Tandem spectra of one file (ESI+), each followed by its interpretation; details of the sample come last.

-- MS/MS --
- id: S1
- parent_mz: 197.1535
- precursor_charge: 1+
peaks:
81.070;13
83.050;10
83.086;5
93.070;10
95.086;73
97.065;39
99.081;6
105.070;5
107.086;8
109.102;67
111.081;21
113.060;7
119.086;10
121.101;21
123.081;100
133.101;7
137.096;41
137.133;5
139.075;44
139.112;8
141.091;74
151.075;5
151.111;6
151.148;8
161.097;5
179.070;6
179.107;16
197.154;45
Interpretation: Composition C12H21O2+; not identified further. (p = 1.00). Elutes at 10.0 min.
Assigned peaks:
  81.070 C6H9+
  83.050 C5H7O+
  83.086 C6H11+
  93.070 C7H9+
  95.086 C7H11+
  97.065 C6H9O+
  99.081 C6H11O+
  105.070 C8H9+
  107.086 C8H11+
  109.102 C8H13+
  111.081 C7H11O+
  113.060 C6H9O2+
  119.086 C9H11+
  133.101 C10H13+
  137.133 C10H17+
  139.112 C9H15O+
  141.091 C8H13O2+
  151.111 C10H15O+
  151.148 C11H19+
  197.154 C12H21O2+ (precursor)

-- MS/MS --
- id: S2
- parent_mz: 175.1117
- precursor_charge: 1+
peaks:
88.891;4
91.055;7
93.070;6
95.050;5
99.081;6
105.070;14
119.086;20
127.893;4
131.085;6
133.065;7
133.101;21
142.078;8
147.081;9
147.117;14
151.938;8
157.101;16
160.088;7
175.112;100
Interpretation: Composition C12H15O+; not identified further. (p = 1.00). Elutes at 10.5 min.
Assigned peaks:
  91.055 C7H7+
  93.070 C7H9+
  95.050 C6H7O+
  99.081 C6H11O+
  105.070 C8H9+
  119.086 C9H11+
  131.085 C10H11+
  133.065 C9H9O+
  133.101 C10H13+
  142.078 C11H10+•
  147.081 C10H11O+
  147.117 C11H15+
  157.101 C12H13+
  160.088 C11H12O+•
  175.112 C12H15O+ (precursor)

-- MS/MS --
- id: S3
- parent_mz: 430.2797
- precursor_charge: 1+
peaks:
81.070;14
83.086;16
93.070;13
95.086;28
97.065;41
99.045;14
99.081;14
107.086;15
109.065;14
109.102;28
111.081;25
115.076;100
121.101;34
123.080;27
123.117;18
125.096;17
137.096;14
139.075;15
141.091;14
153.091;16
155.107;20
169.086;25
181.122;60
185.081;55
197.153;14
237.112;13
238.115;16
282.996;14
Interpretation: Ion C22H40NO7+, likely [M+NH4]+ of C22H36O7; structure open. (p = 0.93). Elutes at 10.1 min.
Assigned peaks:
  81.070 C6H9+
  83.086 C6H11+
  93.070 C7H9+
  95.086 C7H11+
  97.065 C6H9O+
  99.045 C5H7O2+
  99.081 C6H11O+
  107.086 C8H11+
  109.065 C7H9O+
  109.102 C8H13+
  111.081 C7H11O+
  115.076 C6H11O2+
  123.117 C9H15+
  125.096 C8H13O+
  141.091 C8H13O2+
  153.091 C9H13O2+
  155.107 C9H15O2+
  169.086 C9H13O3+
  181.122 C11H17O2+
  185.081 C9H13O4+
  197.153 C12H21O2+

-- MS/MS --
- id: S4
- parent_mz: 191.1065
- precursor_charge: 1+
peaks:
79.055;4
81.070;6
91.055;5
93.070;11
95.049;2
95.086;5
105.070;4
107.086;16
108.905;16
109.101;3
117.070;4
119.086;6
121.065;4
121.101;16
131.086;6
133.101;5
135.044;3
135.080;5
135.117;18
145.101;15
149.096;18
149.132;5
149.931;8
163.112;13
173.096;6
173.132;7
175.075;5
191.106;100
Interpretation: Composition C12H15O2+; not identified further. (p = 1.00). Elutes at 10.0 min.
Assigned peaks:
  79.055 C6H7+
  81.070 C6H9+
  91.055 C7H7+
  93.070 C7H9+
  95.049 C6H7O+
  95.086 C7H11+
  105.070 C8H9+
  107.086 C8H11+
  109.101 C8H13+
  117.070 C9H9+
  119.086 C9H11+
  121.065 C8H9O+
  131.086 C10H11+
  133.101 C10H13+
  135.044 C8H7O2+
  135.080 C9H11O+
  135.117 C10H15+
  145.101 C11H13+
  149.096 C10H13O+
  163.112 C11H15O+
  173.096 C12H13O+
  175.075 C11H11O2+
  191.106 C12H15O2+ (precursor)

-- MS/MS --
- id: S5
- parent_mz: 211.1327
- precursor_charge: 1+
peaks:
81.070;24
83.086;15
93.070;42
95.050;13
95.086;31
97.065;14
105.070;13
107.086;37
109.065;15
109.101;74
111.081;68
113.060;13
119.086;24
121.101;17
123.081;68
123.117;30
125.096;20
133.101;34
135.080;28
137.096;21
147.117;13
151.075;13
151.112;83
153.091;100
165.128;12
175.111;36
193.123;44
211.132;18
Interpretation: Composition C12H19O3+; not identified further. (p = 1.00). Elutes at 10.6 min.
Assigned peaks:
  81.070 C6H9+
  83.086 C6H11+
  93.070 C7H9+
  95.050 C6H7O+
  95.086 C7H11+
  97.065 C6H9O+
  105.070 C8H9+
  107.086 C8H11+
  109.065 C7H9O+
  109.101 C8H13+
  111.081 C7H11O+
  113.060 C6H9O2+
  119.086 C9H11+
  123.117 C9H15+
  125.096 C8H13O+
  133.101 C10H13+
  135.080 C9H11O+
  147.117 C11H15+
  151.075 C9H11O2+
  151.112 C10H15O+
  153.091 C9H13O2+
  165.128 C11H17O+
  175.111 C12H15O+
  193.123 C12H17O2+
  211.132 C12H19O3+ (precursor)

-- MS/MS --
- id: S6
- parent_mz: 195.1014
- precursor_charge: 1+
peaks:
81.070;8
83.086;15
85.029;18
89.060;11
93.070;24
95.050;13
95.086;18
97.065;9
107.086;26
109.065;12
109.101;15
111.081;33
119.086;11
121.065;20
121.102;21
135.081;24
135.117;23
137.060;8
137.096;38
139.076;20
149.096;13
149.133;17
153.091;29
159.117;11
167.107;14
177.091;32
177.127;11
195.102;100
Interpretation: Composition C11H15O3+; not identified further. (p = 1.00). Elutes at 10.0 min.
Assigned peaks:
  81.070 C6H9+
  83.086 C6H11+
  85.029 C4H5O2+
  93.070 C7H9+
  95.050 C6H7O+
  95.086 C7H11+
  97.065 C6H9O+
  107.086 C8H11+
  109.065 C7H9O+
  109.101 C8H13+
  111.081 C7H11O+
  119.086 C9H11+
  121.065 C8H9O+
  135.081 C9H11O+
  137.060 C8H9O2+
  149.096 C10H13O+
  153.091 C9H13O2+
  167.107 C10H15O2+
  177.091 C11H13O2+
  195.102 C11H15O3+ (precursor)

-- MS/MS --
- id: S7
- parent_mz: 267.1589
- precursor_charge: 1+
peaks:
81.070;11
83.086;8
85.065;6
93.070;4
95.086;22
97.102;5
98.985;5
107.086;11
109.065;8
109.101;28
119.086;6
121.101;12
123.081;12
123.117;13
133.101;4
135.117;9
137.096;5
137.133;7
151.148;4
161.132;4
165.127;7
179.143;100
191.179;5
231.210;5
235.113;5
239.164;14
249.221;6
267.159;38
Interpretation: Composition C15H23O4+; not identified further. (p = 1.00). Elutes at 10.5 min.
Assigned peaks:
  81.070 C6H9+
  83.086 C6H11+
  85.065 C5H9O+
  93.070 C7H9+
  95.086 C7H11+
  97.102 C7H13+
  107.086 C8H11+
  109.065 C7H9O+
  109.101 C8H13+
  119.086 C9H11+
  123.117 C9H15+
  135.117 C10H15+
  137.133 C10H17+
  151.148 C11H19+
  165.127 C11H17O+
  179.143 C12H19O+
  239.164 C14H23O3+
  267.159 C15H23O4+ (precursor)

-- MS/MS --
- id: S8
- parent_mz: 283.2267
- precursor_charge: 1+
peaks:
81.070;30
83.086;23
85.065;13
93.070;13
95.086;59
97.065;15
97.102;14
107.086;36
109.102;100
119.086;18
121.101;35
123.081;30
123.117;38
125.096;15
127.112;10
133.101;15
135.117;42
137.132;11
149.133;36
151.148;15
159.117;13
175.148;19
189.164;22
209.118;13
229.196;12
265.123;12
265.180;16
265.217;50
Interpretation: Composition C17H31O3+; not identified further. (p = 0.99). Elutes at 9.9 min.
Assigned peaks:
  81.070 C6H9+
  83.086 C6H11+
  85.065 C5H9O+
  93.070 C7H9+
  95.086 C7H11+
  97.065 C6H9O+
  97.102 C7H13+
  107.086 C8H11+
  109.102 C8H13+
  119.086 C9H11+
  123.117 C9H15+
  125.096 C8H13O+
  127.112 C8H15O+
  133.101 C10H13+
  135.117 C10H15+
  137.132 C10H17+
  149.133 C11H17+
  151.148 C11H19+
  189.164 C14H21+
  229.196 C17H25+
  265.217 C17H29O2+

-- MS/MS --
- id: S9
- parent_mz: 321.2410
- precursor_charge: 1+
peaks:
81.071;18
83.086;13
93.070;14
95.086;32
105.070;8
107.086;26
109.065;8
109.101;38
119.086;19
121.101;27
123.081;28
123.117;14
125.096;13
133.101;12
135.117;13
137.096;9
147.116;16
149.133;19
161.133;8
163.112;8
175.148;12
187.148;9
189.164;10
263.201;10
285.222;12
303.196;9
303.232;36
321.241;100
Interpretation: C20H32O3, [M+H]+: 6-Oxocativic acid or an isomer (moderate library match). CC1=CC(=O)C2C(C)(C)CCCC2(C)C1CCC(C)CC(=O)O The isomer CC1=C(CCC(C)CC(=O)O)C2(C)CCCC(C)(C)C2C(=O)C1 fits about as well. Class: Prenol lipids. Elutes at 10.3 min.
Assigned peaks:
  81.071 C6H9+
  83.086 C6H11+
  93.070 C7H9+
  95.086 C7H11+
  105.070 C8H9+
  107.086 C8H11+
  109.065 C7H9O+
  109.101 C8H13+
  119.086 C9H11+
  123.117 C9H15+
  133.101 C10H13+
  135.117 C10H15+
  147.116 C11H15+
  149.133 C11H17+
  161.133 C12H17+
  163.112 C11H15O+
  175.148 C13H19+
  187.148 C14H19+
  285.222 C20H29O+
  303.232 C20H31O2+
  321.241 C20H33O3+ (precursor)

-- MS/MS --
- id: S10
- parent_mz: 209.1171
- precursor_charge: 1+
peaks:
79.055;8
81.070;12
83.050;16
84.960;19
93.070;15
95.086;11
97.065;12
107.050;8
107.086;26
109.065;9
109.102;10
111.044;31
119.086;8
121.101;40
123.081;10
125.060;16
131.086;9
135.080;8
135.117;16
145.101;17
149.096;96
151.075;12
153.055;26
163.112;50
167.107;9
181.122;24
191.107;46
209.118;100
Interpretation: Level 3: related to the [M+H-H2O]+ ion of 5-(6-Methyl-6-hydroxyheptyl)furan-2(5H)-one, CC(C)(O)CCCCCC1C=CC(=O)O1, with +O -H2 (+13.9793 Da). Ion formula C12H17O3+. The scaffold is a hypothesis. Elutes at 10.1 min.
Assigned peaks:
  79.055 C6H7+
  81.070 C6H9+
  83.050 C5H7O+
  93.070 C7H9+
  95.086 C7H11+
  97.065 C6H9O+
  107.050 C7H7O+
  107.086 C8H11+
  109.065 C7H9O+
  109.102 C8H13+
  111.044 C6H7O2+
  119.086 C9H11+
  125.060 C7H9O2+
  131.086 C10H11+
  135.080 C9H11O+
  135.117 C10H15+
  149.096 C10H13O+
  153.055 C8H9O3+
  163.112 C11H15O+
  191.107 C12H15O2+
  209.118 C12H17O3+ (precursor)

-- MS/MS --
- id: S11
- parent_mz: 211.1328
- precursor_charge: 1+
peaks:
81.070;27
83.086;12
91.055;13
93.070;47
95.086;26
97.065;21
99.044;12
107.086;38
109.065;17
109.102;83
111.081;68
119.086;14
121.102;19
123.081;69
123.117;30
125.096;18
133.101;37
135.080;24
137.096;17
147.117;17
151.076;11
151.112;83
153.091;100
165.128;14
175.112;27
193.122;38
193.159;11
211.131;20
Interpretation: Ion C12H19O3+, likely [M+H]+ of C12H18O3; structure open. (p = 0.83). Elutes at 10.7 min.
Assigned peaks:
  81.070 C6H9+
  83.086 C6H11+
  91.055 C7H7+
  93.070 C7H9+
  95.086 C7H11+
  97.065 C6H9O+
  99.044 C5H7O2+
  107.086 C8H11+
  109.065 C7H9O+
  109.102 C8H13+
  111.081 C7H11O+
  119.086 C9H11+
  123.117 C9H15+
  125.096 C8H13O+
  133.101 C10H13+
  135.080 C9H11O+
  147.117 C11H15+
  151.076 C9H11O2+
  151.112 C10H15O+
  153.091 C9H13O2+
  165.128 C11H17O+
  175.112 C12H15O+
  193.122 C12H17O2+
  211.131 C12H19O3+ (precursor)

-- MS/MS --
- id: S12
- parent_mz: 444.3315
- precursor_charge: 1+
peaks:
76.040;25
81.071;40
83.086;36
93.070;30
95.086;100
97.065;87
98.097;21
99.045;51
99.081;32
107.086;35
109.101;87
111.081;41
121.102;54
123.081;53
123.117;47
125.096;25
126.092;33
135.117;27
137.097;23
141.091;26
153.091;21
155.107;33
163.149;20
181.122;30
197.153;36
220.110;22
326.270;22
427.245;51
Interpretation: Composition C24H46NO6+; not identified further. (p = 0.94). Elutes at 10.7 min.
Assigned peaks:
  81.071 C6H9+
  83.086 C6H11+
  93.070 C7H9+
  95.086 C7H11+
  97.065 C6H9O+
  99.045 C5H7O2+
  99.081 C6H11O+
  107.086 C8H11+
  109.101 C8H13+
  111.081 C7H11O+
  123.117 C9H15+
  125.096 C8H13O+
  135.117 C10H15+
  141.091 C8H13O2+
  153.091 C9H13O2+
  155.107 C9H15O2+
  163.149 C12H19+
  181.122 C11H17O2+
  197.153 C12H21O2+
  220.110 C13H16O3+•
  326.270 C19H36NO3+

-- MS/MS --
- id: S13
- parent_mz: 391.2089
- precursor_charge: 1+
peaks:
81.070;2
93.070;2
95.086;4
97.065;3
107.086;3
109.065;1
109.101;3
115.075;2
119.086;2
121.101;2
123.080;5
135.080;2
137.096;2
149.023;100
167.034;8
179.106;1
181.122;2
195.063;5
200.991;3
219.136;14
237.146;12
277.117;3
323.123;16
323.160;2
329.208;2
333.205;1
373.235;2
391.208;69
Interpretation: Ion C20H32NaO6+, likely [M+Na]+ of C20H32O6; structure open. (p = 0.97). Elutes at 10.0 min.
Assigned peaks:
  149.023 C8H5O3+
  167.034 C8H7O4+
  195.063 C8H12NaO4+
  219.136 C12H20NaO2+
  237.146 C12H22NaO3+
  391.208 C20H32NaO6+ (precursor)

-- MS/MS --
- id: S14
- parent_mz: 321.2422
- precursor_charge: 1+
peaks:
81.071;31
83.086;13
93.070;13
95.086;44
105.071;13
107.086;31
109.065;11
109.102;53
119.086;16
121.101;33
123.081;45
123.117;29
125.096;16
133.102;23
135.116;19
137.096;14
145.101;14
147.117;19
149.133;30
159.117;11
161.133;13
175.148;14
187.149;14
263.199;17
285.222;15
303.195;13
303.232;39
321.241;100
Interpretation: Formula C20H32O3, ion [M+H]+. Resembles 6-Oxocativic acid (CC1=CC(=O)C2C(C)(C)CCCC2(C)C1CCC(C)CC(=O)O) but not peak for peak; possibly an isomer. Could also be CC1=C(CCC(C)CC(=O)O)C2(C)CCCC(C)(C)C2C(=O)C1. Class: Lipids and lipid-like molecules > Prenol lipids. Elutes at 10.1 min.
Assigned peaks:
  81.071 C6H9+
  83.086 C6H11+
  93.070 C7H9+
  95.086 C7H11+
  105.071 C8H9+
  107.086 C8H11+
  109.065 C7H9O+
  109.102 C8H13+
  119.086 C9H11+
  123.117 C9H15+
  133.102 C10H13+
  135.116 C10H15+
  145.101 C11H13+
  147.117 C11H15+
  149.133 C11H17+
  159.117 C12H15+
  161.133 C12H17+
  175.148 C13H19+
  187.149 C14H19+
  285.222 C20H29O+
  303.232 C20H31O2+
  321.241 C20H33O3+ (precursor)

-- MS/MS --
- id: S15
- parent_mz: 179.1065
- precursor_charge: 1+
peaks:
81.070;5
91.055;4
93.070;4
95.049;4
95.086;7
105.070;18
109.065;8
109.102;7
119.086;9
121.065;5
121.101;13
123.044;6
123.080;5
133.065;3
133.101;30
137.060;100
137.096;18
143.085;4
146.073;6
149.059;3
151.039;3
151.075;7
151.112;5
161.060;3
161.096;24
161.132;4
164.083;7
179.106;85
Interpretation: Composition C11H15O2+; not identified further. (p = 1.00). Elutes at 10.3 min.
Assigned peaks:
  81.070 C6H9+
  91.055 C7H7+
  95.086 C7H11+
  105.070 C8H9+
  109.065 C7H9O+
  109.102 C8H13+
  119.086 C9H11+
  121.065 C8H9O+
  123.044 C7H7O2+
  133.101 C10H13+
  137.060 C8H9O2+
  151.075 C9H11O2+
  151.112 C10H15O+
  161.096 C11H13O+
  179.106 C11H15O2+ (precursor)

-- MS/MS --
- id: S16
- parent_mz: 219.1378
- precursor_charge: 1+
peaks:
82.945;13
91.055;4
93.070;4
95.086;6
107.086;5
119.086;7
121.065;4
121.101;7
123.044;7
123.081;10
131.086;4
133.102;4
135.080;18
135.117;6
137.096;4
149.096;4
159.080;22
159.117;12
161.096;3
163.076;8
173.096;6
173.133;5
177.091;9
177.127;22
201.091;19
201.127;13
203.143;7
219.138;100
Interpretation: Composition C14H19O2+; not identified further. (p = 0.99). Elutes at 10.3 min.
Assigned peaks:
  91.055 C7H7+
  93.070 C7H9+
  95.086 C7H11+
  107.086 C8H11+
  119.086 C9H11+
  121.065 C8H9O+
  123.044 C7H7O2+
  131.086 C10H11+
  133.102 C10H13+
  135.080 C9H11O+
  135.117 C10H15+
  149.096 C10H13O+
  159.080 C11H11O+
  159.117 C12H15+
  161.096 C11H13O+
  163.076 C10H11O2+
  173.096 C12H13O+
  173.133 C13H17+
  177.091 C11H13O2+
  177.127 C12H17O+
  219.138 C14H19O2+ (precursor)

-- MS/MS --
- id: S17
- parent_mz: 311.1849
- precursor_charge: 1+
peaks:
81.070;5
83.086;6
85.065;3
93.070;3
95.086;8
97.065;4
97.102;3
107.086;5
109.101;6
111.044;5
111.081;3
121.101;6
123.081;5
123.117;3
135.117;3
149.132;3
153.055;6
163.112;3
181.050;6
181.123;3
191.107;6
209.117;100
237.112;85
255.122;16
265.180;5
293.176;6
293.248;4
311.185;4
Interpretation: Composition C17H27O5+; not identified further. (p = 0.99). Elutes at 10.8 min.
Assigned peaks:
  81.070 C6H9+
  83.086 C6H11+
  95.086 C7H11+
  107.086 C8H11+
  109.101 C8H13+
  111.044 C6H7O2+
  153.055 C8H9O3+
  181.050 C9H9O4+
  191.107 C12H15O2+
  209.117 C12H17O3+
  237.112 C13H17O4+
  255.122 C13H19O5+
  265.180 C16H25O3+
  293.176 C17H25O4+
  311.185 C17H27O5+ (precursor)

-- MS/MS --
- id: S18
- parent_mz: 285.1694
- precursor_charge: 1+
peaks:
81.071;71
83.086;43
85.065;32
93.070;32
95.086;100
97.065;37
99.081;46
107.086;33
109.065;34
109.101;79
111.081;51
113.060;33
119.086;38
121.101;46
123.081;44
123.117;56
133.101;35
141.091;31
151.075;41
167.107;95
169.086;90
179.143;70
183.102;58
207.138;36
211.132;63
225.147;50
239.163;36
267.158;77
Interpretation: Ion C15H25O5+, likely [M+H]+ of C15H24O5; structure open. (p = 0.89). Elutes at 9.9 min.
Assigned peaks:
  81.071 C6H9+
  83.086 C6H11+
  85.065 C5H9O+
  93.070 C7H9+
  95.086 C7H11+
  97.065 C6H9O+
  99.081 C6H11O+
  107.086 C8H11+
  109.065 C7H9O+
  109.101 C8H13+
  111.081 C7H11O+
  113.060 C6H9O2+
  119.086 C9H11+
  123.117 C9H15+
  133.101 C10H13+
  141.091 C8H13O2+
  151.075 C9H11O2+
  167.107 C10H15O2+
  169.086 C9H13O3+
  179.143 C12H19O+
  183.102 C10H15O3+
  207.138 C13H19O2+
  211.132 C12H19O3+

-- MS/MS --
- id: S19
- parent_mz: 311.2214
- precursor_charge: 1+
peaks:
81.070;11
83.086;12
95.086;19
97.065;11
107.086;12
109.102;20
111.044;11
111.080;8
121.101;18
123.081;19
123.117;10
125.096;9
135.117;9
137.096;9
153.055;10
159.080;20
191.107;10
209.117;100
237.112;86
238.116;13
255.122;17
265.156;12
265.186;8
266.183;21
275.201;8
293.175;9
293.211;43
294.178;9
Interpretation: Composition C18H31O4+; not identified further. (p = 0.99). Elutes at 10.1 min.
Assigned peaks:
  81.070 C6H9+
  83.086 C6H11+
  95.086 C7H11+
  97.065 C6H9O+
  107.086 C8H11+
  109.102 C8H13+
  111.044 C6H7O2+
  111.080 C7H11O+
  123.117 C9H15+
  125.096 C8H13O+
  135.117 C10H15+
  153.055 C8H9O3+
  159.080 C11H11O+
  209.117 C12H17O3+
  275.201 C18H27O2+
  293.211 C18H29O3+

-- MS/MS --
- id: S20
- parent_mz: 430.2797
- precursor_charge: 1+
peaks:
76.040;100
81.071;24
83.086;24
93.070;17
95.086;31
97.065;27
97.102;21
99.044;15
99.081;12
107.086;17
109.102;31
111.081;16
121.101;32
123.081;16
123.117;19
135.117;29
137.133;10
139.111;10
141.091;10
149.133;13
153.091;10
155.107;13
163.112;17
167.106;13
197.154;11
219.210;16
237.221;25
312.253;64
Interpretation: Ion C22H40NO7+, likely [M+H]+ of C22H39NO7; structure open. Class: Carboxylic acids and derivatives. (p = 0.95). Elutes at 10.3 min.
Assigned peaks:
  76.040 C2H6NO2+
  81.071 C6H9+
  83.086 C6H11+
  93.070 C7H9+
  95.086 C7H11+
  97.065 C6H9O+
  97.102 C7H13+
  99.044 C5H7O2+
  99.081 C6H11O+
  107.086 C8H11+
  109.102 C8H13+
  111.081 C7H11O+
  123.117 C9H15+
  135.117 C10H15+
  137.133 C10H17+
  139.111 C9H15O+
  141.091 C8H13O2+
  149.133 C11H17+
  153.091 C9H13O2+
  155.107 C9H15O2+
  163.112 C11H15O+
  167.106 C10H15O2+
  197.154 C12H21O2+
  237.221 C16H29O+
  312.253 C18H34NO3+

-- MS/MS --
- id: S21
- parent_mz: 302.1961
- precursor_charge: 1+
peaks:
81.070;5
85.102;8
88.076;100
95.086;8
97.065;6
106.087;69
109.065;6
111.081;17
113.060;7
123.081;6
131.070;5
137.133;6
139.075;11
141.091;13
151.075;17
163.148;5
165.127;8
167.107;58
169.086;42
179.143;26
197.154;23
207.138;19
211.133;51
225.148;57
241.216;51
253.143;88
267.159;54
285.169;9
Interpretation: Composition C15H28NO5+; not identified further. (p = 1.00). Elutes at 9.9 min.
Assigned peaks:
  81.070 C6H9+
  85.102 C6H13+
  95.086 C7H11+
  97.065 C6H9O+
  109.065 C7H9O+
  111.081 C7H11O+
  113.060 C6H9O2+
  131.070 C6H11O3+
  137.133 C10H17+
  141.091 C8H13O2+
  151.075 C9H11O2+
  163.148 C12H19+
  165.127 C11H17O+
  167.107 C10H15O2+
  169.086 C9H13O3+
  179.143 C12H19O+
  197.154 C12H21O2+
  207.138 C13H19O2+
  211.133 C12H19O3+
  225.148 C13H21O3+
  253.143 C14H21O4+
  267.159 C15H23O4+
  285.169 C15H25O5+

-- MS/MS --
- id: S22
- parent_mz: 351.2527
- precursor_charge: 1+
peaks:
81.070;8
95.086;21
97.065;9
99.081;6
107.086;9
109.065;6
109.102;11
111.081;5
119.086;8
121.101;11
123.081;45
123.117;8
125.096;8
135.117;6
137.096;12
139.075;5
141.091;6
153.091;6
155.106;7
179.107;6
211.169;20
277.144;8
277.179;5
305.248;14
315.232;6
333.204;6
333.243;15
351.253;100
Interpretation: Composition C21H35O4+; not identified further. (p = 1.00). Elutes at 10.2 min.
Assigned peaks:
  81.070 C6H9+
  95.086 C7H11+
  97.065 C6H9O+
  99.081 C6H11O+
  107.086 C8H11+
  109.065 C7H9O+
  109.102 C8H13+
  111.081 C7H11O+
  119.086 C9H11+
  123.117 C9H15+
  125.096 C8H13O+
  135.117 C10H15+
  141.091 C8H13O2+
  153.091 C9H13O2+
  155.106 C9H15O2+
  179.107 C11H15O2+
  211.169 C13H23O2+
  305.248 C20H33O2+
  315.232 C21H31O2+
  333.243 C21H33O3+
  351.253 C21H35O4+ (precursor)

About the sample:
MS platform: Q Exactive
Run type: blank
Method: IODA acquisition, positive mode
Project: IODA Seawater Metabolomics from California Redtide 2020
